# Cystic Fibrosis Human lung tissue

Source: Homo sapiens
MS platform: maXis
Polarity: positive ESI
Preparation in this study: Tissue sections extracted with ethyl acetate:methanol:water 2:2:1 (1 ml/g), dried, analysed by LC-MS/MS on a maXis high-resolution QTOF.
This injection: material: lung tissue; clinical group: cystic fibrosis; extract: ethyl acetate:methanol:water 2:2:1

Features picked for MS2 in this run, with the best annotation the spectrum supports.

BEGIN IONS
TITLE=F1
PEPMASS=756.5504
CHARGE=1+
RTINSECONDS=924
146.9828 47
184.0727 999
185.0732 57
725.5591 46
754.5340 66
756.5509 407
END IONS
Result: C42H79NO8P+; most likely C42H78NO8P as [M+H]+. No structure assigned.

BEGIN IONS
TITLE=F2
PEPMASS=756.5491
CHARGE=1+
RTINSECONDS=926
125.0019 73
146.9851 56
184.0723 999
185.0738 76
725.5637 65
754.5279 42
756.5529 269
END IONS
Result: C42H79NO8P+; most likely C42H78NO8P as [M+H]+. No structure assigned.

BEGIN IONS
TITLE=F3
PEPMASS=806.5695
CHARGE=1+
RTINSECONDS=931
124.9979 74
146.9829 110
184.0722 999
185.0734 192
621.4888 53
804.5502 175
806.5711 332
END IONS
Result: C46H81NO8P+; most likely C46H80NO8P as [M+H]+. No structure assigned.

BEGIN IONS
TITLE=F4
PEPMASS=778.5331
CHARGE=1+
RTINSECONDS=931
124.9987 61
146.9828 187
184.0727 999
542.4941 55 C36H64NO2+
778.5348 277 precursor
END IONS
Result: C44H77NO8P+; most likely C44H76NO8P as [M+H]+. No structure assigned.

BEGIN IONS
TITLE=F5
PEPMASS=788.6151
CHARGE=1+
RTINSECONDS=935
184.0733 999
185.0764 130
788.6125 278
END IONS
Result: C44H87NO8P+; most likely C44H86NO8P as [M+H]+. No structure assigned.

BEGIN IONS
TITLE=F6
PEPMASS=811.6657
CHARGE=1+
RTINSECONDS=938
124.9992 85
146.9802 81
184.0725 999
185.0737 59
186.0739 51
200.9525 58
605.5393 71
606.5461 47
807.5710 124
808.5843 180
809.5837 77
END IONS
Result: C47H92N2O6P+; most likely C47H91N2O6P as [M+H]+. No structure assigned. Likely class: Sphingolipids.

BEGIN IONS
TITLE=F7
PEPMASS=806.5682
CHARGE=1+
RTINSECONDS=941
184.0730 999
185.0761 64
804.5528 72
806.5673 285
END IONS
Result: C46H81NO8P+; most likely C46H80NO8P as [M+H]+. No structure assigned. Likely class: Glycerophospholipids.

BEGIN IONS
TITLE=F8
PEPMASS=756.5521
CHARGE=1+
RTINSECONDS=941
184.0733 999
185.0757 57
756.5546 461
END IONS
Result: Fragments are those of a phosphatidylcholine. Mass fits PC 34:3, C42H78NO8P, as [M+H]+.

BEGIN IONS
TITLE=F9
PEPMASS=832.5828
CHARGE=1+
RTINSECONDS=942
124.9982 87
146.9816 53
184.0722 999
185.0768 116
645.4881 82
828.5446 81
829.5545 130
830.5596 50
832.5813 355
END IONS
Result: Composition C46H84NNaO8P+; not identified further. Likely class: Glycerophospholipids. This ion alone may not settle the call.

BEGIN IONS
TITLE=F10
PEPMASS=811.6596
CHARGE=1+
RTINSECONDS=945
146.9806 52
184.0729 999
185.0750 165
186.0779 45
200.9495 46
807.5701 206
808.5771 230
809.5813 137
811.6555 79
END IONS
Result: C47H92N2O6P+; most likely C47H91N2O6P as [M+H]+. No structure assigned.

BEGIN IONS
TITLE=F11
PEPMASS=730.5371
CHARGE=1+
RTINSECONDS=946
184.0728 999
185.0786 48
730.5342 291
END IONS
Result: PC 32:2, C40H76NO8P, [M+H]+; phosphatidylcholine by its class-specific fragments.

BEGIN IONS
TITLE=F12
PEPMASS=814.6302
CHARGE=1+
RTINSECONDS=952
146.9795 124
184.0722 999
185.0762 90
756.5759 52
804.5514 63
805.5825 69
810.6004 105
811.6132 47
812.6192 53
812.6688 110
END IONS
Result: C46H89NO8P+; most likely C46H88NO8P as [M+H]+. No structure assigned. Likely class: Glycerophospholipids.

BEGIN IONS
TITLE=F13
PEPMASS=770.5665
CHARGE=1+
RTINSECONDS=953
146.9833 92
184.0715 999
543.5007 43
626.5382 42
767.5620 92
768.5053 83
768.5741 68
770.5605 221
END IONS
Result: Composition C43H81NO8P+; not identified further.

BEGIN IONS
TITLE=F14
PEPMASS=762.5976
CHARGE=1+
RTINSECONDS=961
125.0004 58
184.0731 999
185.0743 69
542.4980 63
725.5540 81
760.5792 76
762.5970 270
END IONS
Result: [M+H]+ of PC 34:0, C42H84NO8P (rule-based lipid annotation).

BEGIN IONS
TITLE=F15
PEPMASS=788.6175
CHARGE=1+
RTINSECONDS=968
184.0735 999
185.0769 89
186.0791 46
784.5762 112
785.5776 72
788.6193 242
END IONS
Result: Lipid: PC 36:1 (C44H86NO8P, [M+H]+).

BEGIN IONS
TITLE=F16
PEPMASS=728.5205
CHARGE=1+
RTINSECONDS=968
124.9978 44
146.9808 253
184.0740 999
185.0758 116
211.2043 67 C14H27O+
364.2564 54
523.4730 96
524.4741 62
542.4943 83
543.4877 94 C33H68O3P+
545.4529 68
584.5077 50
669.4434 47 C35H67NaO8P+ (C3H9N lost)
725.5554 184
726.5629 88
728.5214 547 precursor
END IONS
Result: Composition C38H76NNaO8P+; not identified further. This ion alone may not settle the call.

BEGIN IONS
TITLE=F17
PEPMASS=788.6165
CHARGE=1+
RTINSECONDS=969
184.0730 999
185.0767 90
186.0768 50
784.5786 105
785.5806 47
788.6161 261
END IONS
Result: Fragments are those of a phosphatidylcholine. Mass fits PC 36:1, C44H86NO8P, as [M+H]+.

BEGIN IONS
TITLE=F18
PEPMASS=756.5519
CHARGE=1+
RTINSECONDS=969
146.9816 124
184.0734 999
185.0764 52
706.5384 54 C38H77NO8P+ (C4H2 lost)
728.5196 72 C40H75NO8P+ (C2H4 lost)
754.5368 92
756.5621 158 precursor
END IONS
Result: Lipid PC 34:3 (C42H78NO8P, [M+H]+); chains and positions are not fixed.

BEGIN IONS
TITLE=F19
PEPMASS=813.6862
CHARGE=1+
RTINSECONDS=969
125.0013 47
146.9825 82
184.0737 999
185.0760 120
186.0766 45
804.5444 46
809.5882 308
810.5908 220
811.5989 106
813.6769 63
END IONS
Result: C47H94N2O6P+; most likely C47H93N2O6P as [M+H]+. No structure assigned.

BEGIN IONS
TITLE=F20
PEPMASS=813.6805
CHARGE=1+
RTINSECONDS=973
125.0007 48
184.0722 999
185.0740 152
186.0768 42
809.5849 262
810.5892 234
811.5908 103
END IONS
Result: C47H94N2O6P+; most likely C47H93N2O6P as [M+H]+. No structure assigned.

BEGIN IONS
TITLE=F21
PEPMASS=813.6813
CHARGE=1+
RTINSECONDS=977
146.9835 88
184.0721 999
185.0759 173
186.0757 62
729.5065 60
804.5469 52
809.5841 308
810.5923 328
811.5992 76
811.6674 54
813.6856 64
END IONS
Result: C47H94N2O6P+; most likely C47H93N2O6P as [M+H]+. No structure assigned. Likely class: Sphingolipids.

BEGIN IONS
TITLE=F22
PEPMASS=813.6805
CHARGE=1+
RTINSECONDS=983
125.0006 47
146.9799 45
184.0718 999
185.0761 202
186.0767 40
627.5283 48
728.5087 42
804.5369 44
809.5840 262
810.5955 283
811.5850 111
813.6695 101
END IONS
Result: C47H94N2O6P+; most likely C47H93N2O6P as [M+H]+. No structure assigned. Likely class: Sphingolipids.
